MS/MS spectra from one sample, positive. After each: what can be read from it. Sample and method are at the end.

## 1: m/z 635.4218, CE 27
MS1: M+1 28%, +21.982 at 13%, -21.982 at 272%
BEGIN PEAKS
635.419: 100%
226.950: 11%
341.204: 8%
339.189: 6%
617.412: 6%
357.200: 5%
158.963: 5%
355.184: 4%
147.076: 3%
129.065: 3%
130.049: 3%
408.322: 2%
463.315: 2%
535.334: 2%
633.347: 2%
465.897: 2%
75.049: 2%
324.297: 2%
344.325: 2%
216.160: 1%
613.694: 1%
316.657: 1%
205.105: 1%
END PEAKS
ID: Unknown. Eluted at 7.0 min.

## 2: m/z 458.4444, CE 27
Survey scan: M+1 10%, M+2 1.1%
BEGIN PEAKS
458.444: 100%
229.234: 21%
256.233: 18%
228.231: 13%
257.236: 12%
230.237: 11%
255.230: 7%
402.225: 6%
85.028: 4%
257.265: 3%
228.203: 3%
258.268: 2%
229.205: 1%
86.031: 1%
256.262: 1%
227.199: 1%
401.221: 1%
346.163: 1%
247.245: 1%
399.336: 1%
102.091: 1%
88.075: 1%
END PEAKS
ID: No confident match or formula. Eluted at 7.0 min.

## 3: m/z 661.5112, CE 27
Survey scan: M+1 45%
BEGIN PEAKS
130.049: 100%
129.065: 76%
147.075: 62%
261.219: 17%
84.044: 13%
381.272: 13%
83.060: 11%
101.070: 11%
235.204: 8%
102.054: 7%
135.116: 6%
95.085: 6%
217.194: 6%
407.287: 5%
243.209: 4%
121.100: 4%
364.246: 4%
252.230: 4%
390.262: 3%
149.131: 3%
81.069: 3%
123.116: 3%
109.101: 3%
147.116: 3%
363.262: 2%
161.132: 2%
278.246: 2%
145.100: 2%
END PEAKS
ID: C39H69N2O6+; most likely C39H68N2O6 as [M+H]+. No structure assigned. (p = 0.90). Eluted at 8.8 min.
Fragment ions: 407.287 = C23H39N2O4+; 381.272 = C21H37N2O4+; 261.219 = C18H29O+; 243.209 = C18H27+; 235.204 = C16H27O+; 217.194 = C16H25+; 147.075 = C5H11N2O3+; 135.116 = C10H15+; 130.049 = C5H8NO3+; 129.065 = C5H9N2O2+; 121.100 = C9H13+; 102.054 = C4H8NO2+; 101.070 = C4H9N2O+; 95.085 = C7H11+; 84.044 = C4H6NO+; 83.060 = C4H7N2+
Ranked candidates for C39H68N2O6 [M+H]+: CCCCCC=CCC=CCCCCCCCC(=O)OC(C=CCCCCCC)CCCCCCC(=O)NC(CCC(N)=O)C(=O)O (in silico) (0.09); CCCCCC=CCC=CC(CCCCCCC(=O)NC(CCC(N)=O)C(=O)O)OC(=O)CCCCCCCC=CCCCCCC (in silico) (0.06); none of these (0.85)

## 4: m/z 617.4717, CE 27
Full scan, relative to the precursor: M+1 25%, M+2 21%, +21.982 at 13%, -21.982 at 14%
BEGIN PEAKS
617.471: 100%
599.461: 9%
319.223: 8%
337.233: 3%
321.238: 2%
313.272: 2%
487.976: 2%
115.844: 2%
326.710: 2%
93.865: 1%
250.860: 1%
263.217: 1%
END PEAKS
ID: No annotation. Eluted at 7.3 min.

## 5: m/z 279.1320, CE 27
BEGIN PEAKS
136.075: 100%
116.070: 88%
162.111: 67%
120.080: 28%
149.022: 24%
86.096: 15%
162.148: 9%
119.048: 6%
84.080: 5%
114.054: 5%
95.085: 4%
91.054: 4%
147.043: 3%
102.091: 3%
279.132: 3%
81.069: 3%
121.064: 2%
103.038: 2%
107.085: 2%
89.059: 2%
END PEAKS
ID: Tentative: tyrosyl-proline (C14H18N2O4, [M+H]+), NC(Cc1ccc(O)cc1)C(=O)N1CCCC1C(=O)O, or a close isomer. Class: Organic acids and derivatives / Carboxylic acids and derivatives. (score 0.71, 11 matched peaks). Eluted at 0.6 min.
Fragment ions: 279.132 = precursor; 149.022 = C8H5O3+ (C6H14N2O lost); 147.043 = C9H7O2+ (C5H12N2O2 lost); 136.075 = C8H10NO+ (C6H9NO3 lost); 121.064 = C8H9O+ (C6H10N2O3 lost); 120.080 = C8H10N+ (C6H9NO4 lost); 119.048 = C8H7O+ (C6H12N2O3 lost); 116.070 = C5H10NO2+ (C9H9NO2 lost); 114.054 = C5H8NO2+ (C9H11NO2 lost); 91.054 = C7H7+ (C7H12N2O4 lost); 86.096 = C5H12N+ (C9H7NO4 lost); 84.080 = C5H10N+ (C9H9NO4 lost)

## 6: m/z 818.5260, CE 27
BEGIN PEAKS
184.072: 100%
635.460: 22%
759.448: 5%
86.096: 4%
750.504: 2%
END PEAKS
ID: Lipid PC 38:8;O (C46H76NO9P, [M+H]+); chains and positions are not fixed. (p = 0.92). Eluted at 8.5 min.
Fragment ions: 184.072 = C5H15NO4P+

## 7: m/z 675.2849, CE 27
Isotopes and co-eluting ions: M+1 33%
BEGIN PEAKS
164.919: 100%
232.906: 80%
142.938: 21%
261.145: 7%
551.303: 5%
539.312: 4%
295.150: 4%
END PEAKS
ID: Not annotated. Eluted at 7.7 min.

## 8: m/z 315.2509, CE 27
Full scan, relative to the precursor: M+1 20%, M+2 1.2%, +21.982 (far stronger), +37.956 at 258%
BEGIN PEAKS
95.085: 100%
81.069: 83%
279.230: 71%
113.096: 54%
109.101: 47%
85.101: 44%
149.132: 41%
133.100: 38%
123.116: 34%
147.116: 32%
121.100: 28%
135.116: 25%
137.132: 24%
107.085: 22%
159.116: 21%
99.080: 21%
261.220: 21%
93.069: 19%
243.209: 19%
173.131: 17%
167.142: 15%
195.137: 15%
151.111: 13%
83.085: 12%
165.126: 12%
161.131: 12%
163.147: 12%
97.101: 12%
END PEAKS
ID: C18H35O4+; most likely C18H34O4 as [M+H]+. No structure assigned. (p = 0.79). Eluted at 1.3 min.
Fragment ions: 279.230 = C18H31O2+ (2 H2O lost); 261.220 = C18H29O+ (3 H2O lost); 243.209 = C18H27+ (H8O4 lost); 173.131 = C13H17+ (C5H18O4 lost); 167.142 = C11H19O+ (C7H16O3 lost); 165.126 = C11H17O+ (C7H18O3 lost); 163.147 = C12H19+ (C6H16O4 lost); 161.131 = C12H17+ (C6H18O4 lost); 159.116 = C12H15+ (C6H20O4 lost); 151.111 = C10H15O+ (C8H20O3 lost); 149.132 = C11H17+ (C7H18O4 lost); 147.116 = C11H15+ (C7H20O4 lost); 137.132 = C10H17+ (C8H18O4 lost); 135.116 = C10H15+ (C8H20O4 lost); 133.100 = C10H13+ (C8H22O4 lost); 123.116 = C9H15+ (C9H20O4 lost); 121.100 = C9H13+ (C9H22O4 lost); 113.096 = C7H13O+; 109.101 = C8H13+; 107.085 = C8H11+; 99.080 = C6H11O+; 97.101 = C7H13+; 95.085 = C7H11+; 93.069 = C7H9+; 85.101 = C6H13+; 83.085 = C6H11+; 81.069 = C6H9+
Ranked candidates for C18H34O4 [M+H]+: 18-hydroxy-(9,10)-epoxy-octadecanoate, O=C(O)CCCCCCCC1OC1CCCCCCCCO (0.10); none of these (0.90)

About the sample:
Organism: Helicoverpa armigera
Acquired on: Thermo Fusion Tribrid Orbitrap
Method: positive mode
Material: whole larvae
Medium: artificial diet
Treatment: artificial diet (control)
Time: mid response (12-24 h)
This injection: sample source: Mid
Data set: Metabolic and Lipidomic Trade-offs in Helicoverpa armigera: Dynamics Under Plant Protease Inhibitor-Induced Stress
